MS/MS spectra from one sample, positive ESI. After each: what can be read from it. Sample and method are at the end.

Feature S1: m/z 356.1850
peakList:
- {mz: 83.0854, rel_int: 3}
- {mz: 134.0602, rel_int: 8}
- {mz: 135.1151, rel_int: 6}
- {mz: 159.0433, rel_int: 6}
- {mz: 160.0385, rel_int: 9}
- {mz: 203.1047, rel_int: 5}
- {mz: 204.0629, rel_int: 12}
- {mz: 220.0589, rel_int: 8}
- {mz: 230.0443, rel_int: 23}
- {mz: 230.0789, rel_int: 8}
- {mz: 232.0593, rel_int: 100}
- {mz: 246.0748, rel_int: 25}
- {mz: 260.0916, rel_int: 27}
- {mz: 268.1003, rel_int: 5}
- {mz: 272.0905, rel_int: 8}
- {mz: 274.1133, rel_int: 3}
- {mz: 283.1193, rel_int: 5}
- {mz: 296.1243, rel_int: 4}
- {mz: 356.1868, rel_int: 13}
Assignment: Composition C21H26NO4+; not identified further. Elutes at 11.5 min.
Peaks: 134.0602: C8H8NO+; 159.0433: C10H7O2+; 160.0385: C9H6NO2+; 220.0589: C11H10NO4+; 230.0443: C12H8NO4+; 232.0593: C12H10NO4+; 246.0748: C13H12NO4+; 260.0916: C14H14NO4+ loss of C7H12; 272.0905: C15H14NO4+ loss of C6H12; 356.1868: precursor

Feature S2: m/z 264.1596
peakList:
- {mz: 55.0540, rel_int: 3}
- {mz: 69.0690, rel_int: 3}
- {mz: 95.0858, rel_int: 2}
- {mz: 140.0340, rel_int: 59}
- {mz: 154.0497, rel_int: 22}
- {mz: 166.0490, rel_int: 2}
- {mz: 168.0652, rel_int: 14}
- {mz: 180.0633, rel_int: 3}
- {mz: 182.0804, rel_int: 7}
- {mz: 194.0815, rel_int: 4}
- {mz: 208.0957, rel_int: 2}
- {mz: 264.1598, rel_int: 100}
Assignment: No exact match. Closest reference: 2-hydroxy-6,6a,8,10-tetramethyl-6,7,8,9,10,10a-hexahydroisochromeno[4,3-c]pyridin-1-one, CC1CC(C)C2c3c(ccn(O)c3=O)OC(C)C2(C)C1 ([M+H]+ 278.1751), shifted by -14.0157 (-CH2). 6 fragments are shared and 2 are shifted. That gives C15H21NO3 ([M+H]+). The link is tentative. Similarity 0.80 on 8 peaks. Elutes at 11.5 min.
Peaks: 140.0340: C6H6NO3+; 154.0497: C7H8NO3+; 166.0490: C8H8NO3+ loss of C7H14; 168.0652: C8H10NO3+ loss of C7H12; 182.0804: C9H12NO3+ loss of C6H10; 194.0815: C10H12NO3+ loss of C5H10; 208.0957: C11H14NO3+ loss of C4H8; 264.1598: precursor

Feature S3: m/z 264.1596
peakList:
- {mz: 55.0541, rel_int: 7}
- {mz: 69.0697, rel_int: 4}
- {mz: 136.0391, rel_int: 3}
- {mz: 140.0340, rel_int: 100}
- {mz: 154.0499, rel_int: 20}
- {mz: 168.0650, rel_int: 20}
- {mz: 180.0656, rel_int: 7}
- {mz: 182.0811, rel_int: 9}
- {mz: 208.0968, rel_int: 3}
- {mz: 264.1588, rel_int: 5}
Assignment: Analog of 2-hydroxy-6,6a,8,10-tetramethyl-6,7,8,9,10,10a-hexahydroisochromeno[4,3-c]pyridin-1-one (CC1CC(C)C2c3c(ccn(O)c3=O)OC(C)C2(C)C1); mass difference -14.0157, -CH2. (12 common, 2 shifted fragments) Ion C15H22NO3+, neutral C15H21NO3. Likely change: one CH2 fewer (demethylated form or lower homolog). The link is tentative. Elutes at 11.5 min.
Peaks: 136.0391: C7H6NO2+; 140.0340: C6H6NO3+; 154.0499: C7H8NO3+; 168.0650: C8H10NO3+ loss of C7H12; 180.0656: C9H10NO3+ loss of C6H12; 182.0811: C9H12NO3+ loss of C6H10; 208.0968: C11H14NO3+ loss of C4H8; 264.1588: precursor

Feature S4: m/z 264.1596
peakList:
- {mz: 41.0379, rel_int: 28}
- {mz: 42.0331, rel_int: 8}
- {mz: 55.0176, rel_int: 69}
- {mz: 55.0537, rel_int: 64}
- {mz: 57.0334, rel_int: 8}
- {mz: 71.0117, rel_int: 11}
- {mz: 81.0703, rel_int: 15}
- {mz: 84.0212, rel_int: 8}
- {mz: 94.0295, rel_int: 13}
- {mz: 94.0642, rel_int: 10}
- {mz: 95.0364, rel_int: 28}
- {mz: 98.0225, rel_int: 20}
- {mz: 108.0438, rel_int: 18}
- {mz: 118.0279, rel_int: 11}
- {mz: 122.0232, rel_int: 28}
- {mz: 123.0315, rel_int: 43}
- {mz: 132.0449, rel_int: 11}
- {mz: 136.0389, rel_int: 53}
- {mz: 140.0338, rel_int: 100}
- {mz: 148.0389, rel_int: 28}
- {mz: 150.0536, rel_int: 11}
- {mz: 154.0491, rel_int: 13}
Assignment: Likely formula C15H21NO3 ([M+H]+, ion C15H22NO3+). Elutes at 11.5 min.
Peaks: 41.0379: C3H5+; 42.0331: C2H4N+; 55.0176: C3H3O+; 55.0537: C4H7+; 57.0334: C3H5O+; 71.0117: C3H3O2+; 81.0703: C6H9+; 94.0642: C6H8N+; 95.0364: C5H5NO+•; 98.0225: C4H4NO2+; 108.0438: C6H6NO+; 118.0279: C7H4NO+; 122.0232: C6H4NO2+; 123.0315: C6H5NO2+•; 132.0449: C8H6NO+; 136.0389: C7H6NO2+; 140.0338: C6H6NO3+; 148.0389: C8H6NO2+; 150.0536: C8H8NO2+; 154.0491: C7H8NO3+
Structure candidates for C15H21NO3 [M+H]+, most likely first: Pyridoxatin, C=CC1CC(C)CC(C)C1c1c(O)ccn(O)c1=O, p=0.48; C=C(C)C1CCC(C)CC1c1c(O)ccn(O)c1=O, p=0.06; CC1CCC2C(C1)c1c(ccn(O)c1=O)OC2(C)C, p=0.06; something else, p=0.40

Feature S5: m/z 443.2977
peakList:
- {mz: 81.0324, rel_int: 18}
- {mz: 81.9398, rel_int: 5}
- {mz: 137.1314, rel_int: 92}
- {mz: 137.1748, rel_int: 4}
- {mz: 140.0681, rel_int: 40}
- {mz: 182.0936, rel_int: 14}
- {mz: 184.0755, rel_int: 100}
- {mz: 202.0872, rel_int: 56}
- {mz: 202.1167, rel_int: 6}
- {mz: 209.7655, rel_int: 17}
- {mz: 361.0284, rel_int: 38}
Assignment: Not annotated. Elutes at 11.6 min.

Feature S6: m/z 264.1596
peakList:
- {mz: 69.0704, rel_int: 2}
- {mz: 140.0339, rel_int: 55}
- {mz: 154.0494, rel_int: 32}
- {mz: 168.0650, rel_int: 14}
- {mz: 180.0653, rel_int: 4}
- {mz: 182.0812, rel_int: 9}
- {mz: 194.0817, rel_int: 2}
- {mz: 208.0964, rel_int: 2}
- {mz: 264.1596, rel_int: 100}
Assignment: Composition C15H22NO3+; not identified further. Elutes at 11.6 min.
Peaks: 69.0704: C5H9+; 140.0339: C6H6NO3+; 154.0494: C7H8NO3+; 168.0650: C8H10NO3+ loss of C7H12; 180.0653: C9H10NO3+ loss of C6H12; 182.0812: C9H12NO3+ loss of C6H10; 208.0964: C11H14NO3+ loss of C4H8; 264.1596: precursor

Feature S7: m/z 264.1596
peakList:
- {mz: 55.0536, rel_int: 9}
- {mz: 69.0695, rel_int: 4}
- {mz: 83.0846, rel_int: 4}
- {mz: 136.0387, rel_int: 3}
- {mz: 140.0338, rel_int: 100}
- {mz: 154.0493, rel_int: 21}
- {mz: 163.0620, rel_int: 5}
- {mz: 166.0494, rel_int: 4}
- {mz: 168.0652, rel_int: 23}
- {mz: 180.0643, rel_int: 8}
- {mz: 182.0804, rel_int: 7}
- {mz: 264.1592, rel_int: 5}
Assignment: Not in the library, but it fragments like 2-hydroxy-6,6a,8,10-tetramethyl-6,7,8,9,10,10a-hexahydroisochromeno[4,3-c]pyridin-1-one (CC1CC(C)C2c3c(ccn(O)c3=O)OC(C)C2(C)C1) offset by -14.0157 = -CH2. 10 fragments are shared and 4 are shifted. Likely C15H21NO3, observed as [M+H]+. Likely change: one CH2 fewer (demethylated form or lower homolog). The link is tentative. Elutes at 11.6 min.
Peaks: 136.0387: C7H6NO2+; 140.0338: C6H6NO3+; 154.0493: C7H8NO3+; 166.0494: C8H8NO3+ loss of C7H14; 168.0652: C8H10NO3+ loss of C7H12; 180.0643: C9H10NO3+ loss of C6H12; 182.0804: C9H12NO3+ loss of C6H10; 264.1592: precursor

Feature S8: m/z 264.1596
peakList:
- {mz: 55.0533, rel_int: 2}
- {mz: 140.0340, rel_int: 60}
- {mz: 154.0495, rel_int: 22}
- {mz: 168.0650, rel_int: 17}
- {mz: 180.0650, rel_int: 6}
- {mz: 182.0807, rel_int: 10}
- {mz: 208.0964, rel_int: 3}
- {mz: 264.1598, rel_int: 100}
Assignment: Composition C15H22NO3+; not identified further. Elutes at 11.6 min.
Peaks: 140.0340: C6H6NO3+; 154.0495: C7H8NO3+; 168.0650: C8H10NO3+ loss of C7H12; 180.0650: C9H10NO3+ loss of C6H12; 182.0807: C9H12NO3+ loss of C6H10; 208.0964: C11H14NO3+ loss of C4H8; 264.1598: precursor

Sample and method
Sample origin: Aspergillus section Flavi
Instrument: Agilent Quadrupole Time-of-Flight LC/MS
Sample: extract: isopropanol:ethyl acetate (1:3) with 1% formic acid; medium: Czapek yeast agar (CYA); time: 7 days; material: agar culture plugs
Data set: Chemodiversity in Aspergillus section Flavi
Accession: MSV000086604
